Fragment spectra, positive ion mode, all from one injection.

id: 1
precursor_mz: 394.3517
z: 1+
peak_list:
  89.060: 100
  195.122: 98  # C8H19O5+
  133.086: 50
  151.096: 9  # C6H15O4+
  177.112: 8
  107.070: 7  # C4H11O3+
  196.125: 5
Call: Likely formula C21H44O5 ([M+NH4]+, ion C21H48NO5+). Class: Organooxygen compounds. Estimated probability 0.98. RT = 446 s.
Ranked candidates for C21H44O5 [M+NH4]+: 2-[2-[2-(2-tridecoxyethoxy)ethoxy]ethoxy]ethanol, CCCCCCCCCCCCCOCCOCCOCCOCCO, p=0.13 | 2-[2-[2-(2-tridecan-7-yloxyethoxy)ethoxy]ethoxy]ethanol, CCCCCCC(CCCCCC)OCCOCCOCCOCCO, p=0.06 | CCCCCCCCCCCC(C)OCCOCCOCCOCCO (in silico), p=0.04 | not listed, p=0.77

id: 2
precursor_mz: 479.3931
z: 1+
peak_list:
  89.060: 100
  133.086: 50
  283.174: 22  # C12H27O7+
  177.112: 13
  90.977: 10
  239.147: 9
  349.210: 8
  378.907: 6
  253.823: 6
  63.934: 5
Call: Likely formula C26H54O7 ([M+H]+, ion C26H55O7+). Class: Organooxygen compounds. Estimated probability 0.96. RT = 467 s.
Ranked candidates for C26H54O7 [M+H]+: 3,6,9,12,15,18-Hexaoxadotriacontan-1-ol, CCCCCCCCCCCCCCOCCOCCOCCOCCOCCOCCO, p=0.29 | CCCCCCCCCCCCC(C)OCCOCCOCCOCCOCCOCCO (in silico), p=0.05 | not listed, p=0.66

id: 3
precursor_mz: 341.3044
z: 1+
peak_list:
  341.305: 100  # precursor
  71.086: 36  # C5H11+
  57.070: 33  # C4H9+
  85.101: 27  # C6H13+
  97.101: 9  # C7H13+
  95.085: 8  # C7H11+
  69.070: 7  # C5H9+
  83.085: 7  # C6H11+
  64.023: 5
Call: Composition C21H41O3+; not identified further. Class: Glycerolipids. Estimated probability 1.00. RT = 505 s

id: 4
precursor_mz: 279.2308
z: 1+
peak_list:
  81.070: 100  # C6H9+
  95.085: 83  # C7H11+
  67.054: 74  # C5H7+
  109.101: 71  # C8H13+
  279.232: 47  # precursor
  123.116: 35  # C9H15+
  137.131: 7  # C10H17+
  69.070: 7  # C5H9+
  80.948: 7
  93.070: 7  # C7H9+
  135.117: 7  # C10H15+
  219.056: 6
  90.032: 6
  107.086: 6  # C8H11+
  226.239: 6
  231.911: 5
  244.923: 5
  60.894: 5
Call: Composition C18H31O2+; not identified further. Class: Fatty Acyls. Estimated probability 1.00. RT = 448 s

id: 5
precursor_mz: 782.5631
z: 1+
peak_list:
  146.981: 100  # C2H5NaO4P+
  86.096: 53  # C5H12N+
  599.501: 11
  95.086: 5  # C7H11+
  81.070: 5  # C6H9+
  83.086: 4
  67.054: 3
  69.070: 3
  730.309: 3
  85.101: 3
  109.101: 3
  57.070: 3
  482.424: 3
  71.086: 3
  165.018: 3
  116.836: 3
Call: Lipid PC 34:1 (C42H82NO8P, [M+Na]+); chains and positions are not fixed. Estimated probability 0.91. RT = 469 s

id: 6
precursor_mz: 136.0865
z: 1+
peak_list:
  136.086: 100  # precursor
  109.076: 41  # C6H9N2+
  94.899: 22
  95.060: 8  # C5H7N2+
  91.054: 8
  118.967: 7
  70.942: 6
  96.068: 5
  81.070: 4  # C6H9+
  111.968: 4
  94.065: 4  # C6H8N+
  93.070: 4
  68.966: 3
Call: Composition C7H10N3+; not identified further. Estimated probability 1.00. RT = 481 s

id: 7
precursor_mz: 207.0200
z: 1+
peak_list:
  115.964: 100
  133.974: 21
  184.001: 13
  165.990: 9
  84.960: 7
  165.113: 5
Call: Unassigned. RT = 477 s

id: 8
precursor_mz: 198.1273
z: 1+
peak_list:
  91.054: 100  # C7H7+
  115.964: 45
  74.097: 29
  133.974: 13
  198.127: 13  # precursor
  100.076: 12
  181.101: 4  # C14H13+
  74.938: 3
  180.804: 3
Call: Composition C14H16N+; not identified further. Class: Benzene and substituted derivatives. Estimated probability 0.97. RT = 504 s

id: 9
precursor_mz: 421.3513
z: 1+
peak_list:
  89.060: 100
  133.086: 61
  239.148: 26  # C10H23O6+
  177.111: 8
  195.122: 5  # C8H19O5+
  183.041: 5
  155.010: 5
  151.096: 5  # C6H15O4+
Call: Likely formula C23H48O6 ([M+H]+, ion C23H49O6+). Class: Organooxygen compounds. Estimated probability 0.95. RT = 445 s.
Ranked candidates for C23H48O6 [M+H]+: 2-[2-[2-[2-(2-tridecoxyethoxy)ethoxy]ethoxy]ethoxy]ethanol, CCCCCCCCCCCCCOCCOCCOCCOCCOCCO, p=0.12 | CCCCCCCCCCCC(C)OCCOCCOCCOCCOCCO (in silico), p=0.03 | not listed, p=0.85

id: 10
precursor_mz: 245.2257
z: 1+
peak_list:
  245.226: 100  # precursor
  133.101: 24  # C10H13+
  161.133: 22  # C12H17+
  147.116: 22  # C11H15+
  119.085: 19  # C9H11+
  81.070: 17  # C6H9+
  95.085: 17  # C7H11+
  175.148: 16  # C13H19+
  105.070: 15  # C8H9+
  163.147: 14  # C12H19+
  149.133: 13  # C11H17+
  121.101: 12  # C9H13+
  189.163: 10  # C14H21+
  93.070: 9  # C7H9+
  107.085: 6  # C8H11+
  135.117: 6  # C10H15+
  109.101: 6  # C8H13+
  203.179: 5  # C15H23+
  91.054: 5  # C7H7+
  67.054: 4  # C5H7+
  123.117: 4  # C9H15+
  57.070: 3  # C4H9+
Call: Composition C18H29+; not identified further. Estimated probability 1.00. RT = 474 s

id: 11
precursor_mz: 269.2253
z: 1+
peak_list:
  269.226: 100  # precursor
  171.116: 25  # C13H15+
  157.101: 24  # C12H13+
  158.154: 19
  57.070: 17  # C4H9+
  185.132: 16  # C14H17+
  71.086: 10  # C5H11+
  213.164: 7  # C16H21+
  83.086: 5  # C6H11+
  121.101: 5  # C9H13+
  97.101: 5  # C7H13+
  119.085: 5  # C9H11+
  201.162: 5  # C15H21+
  161.131: 5  # C12H17+
  105.869: 4
  199.148: 4  # C15H19+
  117.069: 4  # C9H9+
  95.086: 4  # C7H11+
  97.117: 4
  57.061: 3
Call: Composition C20H29+; not identified further. Estimated probability 1.00. RT = 471 s

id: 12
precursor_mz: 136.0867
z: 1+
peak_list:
  136.086: 100  # precursor
  109.076: 55  # C6H9N2+
  94.900: 21
  95.060: 20  # C5H7N2+
  70.942: 6
  96.068: 4
  119.060: 3  # C7H7N2+
  111.968: 3
  108.081: 3
  54.035: 2  # C3H4N+
Call: Composition C7H10N3+; not identified further. Estimated probability 1.00. RT = 512 s

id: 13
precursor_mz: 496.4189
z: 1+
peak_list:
  89.060: 100
  133.086: 56
  283.174: 36  # C12H27O7+
  177.112: 17
  239.149: 4
  90.063: 3
  195.122: 3
  284.178: 3
Call: Likely formula C26H54O7 ([M+NH4]+, ion C26H58NO7+). Estimated probability 0.92. RT = 465 s.
Ranked candidates for C26H54O7 [M+NH4]+: 3,6,9,12,15,18-Hexaoxadotriacontan-1-ol, CCCCCCCCCCCCCCOCCOCCOCCOCCOCCOCCO, p=0.30 | CCCCCCCCCCCCC(C)OCCOCCOCCOCCOCCOCCO (in silico), p=0.07 | not listed, p=0.63

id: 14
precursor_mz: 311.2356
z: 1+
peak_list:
  311.236: 100  # precursor
  293.226: 36  # C22H29+
  95.085: 8  # C7H11+
  267.210: 5  # C20H27+
  81.070: 4  # C6H9+
  83.086: 4  # C6H11+
  169.101: 3  # C13H13+
  109.101: 3  # C8H13+
  283.204: 3  # C20H27O+
  171.117: 3  # C13H15+
  69.070: 3  # C5H9+
  159.080: 3  # C11H11O+
  131.085: 3  # C10H11+
  211.148: 3  # C16H19+
  183.116: 3  # C14H15+
  209.131: 3
  85.101: 3  # C6H13+
  269.227: 3
  121.101: 2  # C9H13+
  309.095: 2
  79.894: 2
  138.028: 2
Call: Composition C22H31O+; not identified further. Estimated probability 0.99. RT = 465 s

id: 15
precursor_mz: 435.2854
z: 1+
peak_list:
  169.025: 100  # C4H10O5P+
  113.000: 88  # CH6O4P+
  95.085: 22  # C7H11+
  81.070: 7  # C6H9+
  138.843: 6
  146.992: 6
Call: Likely formula C22H43O6P ([M+H]+, ion C22H44O6P+). Estimated probability 0.96. RT = 472 s.
Ranked candidates for C22H43O6P [M+H]+: CCCCCCCCC=CCCCCCCC=COCC(O)COP(=O)(O)OC (in silico), p=0.15 | not listed, p=0.85

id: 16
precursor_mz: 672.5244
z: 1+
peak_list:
  89.060: 100  # C4H9O2+
  133.086: 57  # C6H13O3+
  177.112: 15  # C8H17O4+
  87.044: 7  # C4H7O2+
  459.279: 5  # C20H43O11+
Call: Likely formula C34H70O11 ([M+NH4]+, ion C34H74NO11+). Estimated probability 0.92. RT = 459 s.
Ranked candidates for C34H70O11 [M+NH4]+: CCCCCCCCCCCCCCOCCOCCOCCOCCOCCOCCOCCOCCOCCOCCO, p=0.28 | CCCCCCCCCCCCC(C)OCCOCCOCCOCCOCCOCCOCCOCCOCCOCCO (in silico), p=0.05 | not listed, p=0.67

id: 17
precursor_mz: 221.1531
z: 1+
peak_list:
  221.153: 100  # precursor
  161.132: 46  # C12H17+
  203.143: 28  # C14H19O+
  156.969: 20
  121.101: 19  # C9H13+
  185.132: 17  # C14H17+
  119.085: 16  # C9H11+
  93.070: 15  # C7H9+
  175.148: 14  # C13H19+
  138.958: 11
  107.085: 10  # C8H11+
  81.070: 8  # C6H9+
  133.101: 7  # C10H13+
  105.070: 5  # C8H9+
  79.054: 5  # C6H7+
  159.117: 5  # C12H15+
  95.085: 5  # C7H11+
  143.085: 5  # C11H11+
  161.096: 5  # C11H13O+
  113.963: 3
  67.054: 3  # C5H7+
  121.065: 2  # C8H9O+
Call: Composition C14H21O2+; not identified further. Estimated probability 1.00. RT = 468 s

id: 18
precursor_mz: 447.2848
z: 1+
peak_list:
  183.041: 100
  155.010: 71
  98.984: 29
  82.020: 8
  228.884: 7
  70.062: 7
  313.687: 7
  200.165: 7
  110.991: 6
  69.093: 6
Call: No annotation. RT = 464 s

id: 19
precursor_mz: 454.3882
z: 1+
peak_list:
  85.028: 100  # C4H5O2+
  454.388: 35  # precursor
  60.081: 13  # C3H10N+
  144.101: 3
  429.010: 2
  103.996: 2
  145.073: 2
Call: Composition C27H52NO4+; not identified further. Class: Fatty Acyls. Estimated probability 1.00. RT = 453 s

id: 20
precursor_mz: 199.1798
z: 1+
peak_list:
  74.097: 100  # C4H12N+
  199.180: 42  # precursor
  100.076: 38  # C5H10NO+
  117.960: 30
  91.054: 16  # C7H7+
  83.085: 8  # C6H11+
  92.057: 6
  115.964: 4
  72.045: 4  # C3H6NO+
  142.999: 4
  128.877: 4
  66.922: 3
Call: Likely formula C11H22N2O ([M+H]+, ion C11H23N2O+). Estimated probability 0.93. RT = 461 s.
Ranked candidates for C11H22N2O [M+H]+: 3-cyclohexyl-1,1-diethylurea, CCN(CC)C(=O)NC1CCCCC1, p=0.38 | not listed, p=0.62

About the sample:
Source: Mus musculus
Mass spectrometer: Q Exactive
Preparation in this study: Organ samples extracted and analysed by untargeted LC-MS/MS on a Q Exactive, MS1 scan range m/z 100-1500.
Sex: female
Material: brain
Project: ABX 3D Mouse Plates 22-28
Keywords: 3DMouse
Accession: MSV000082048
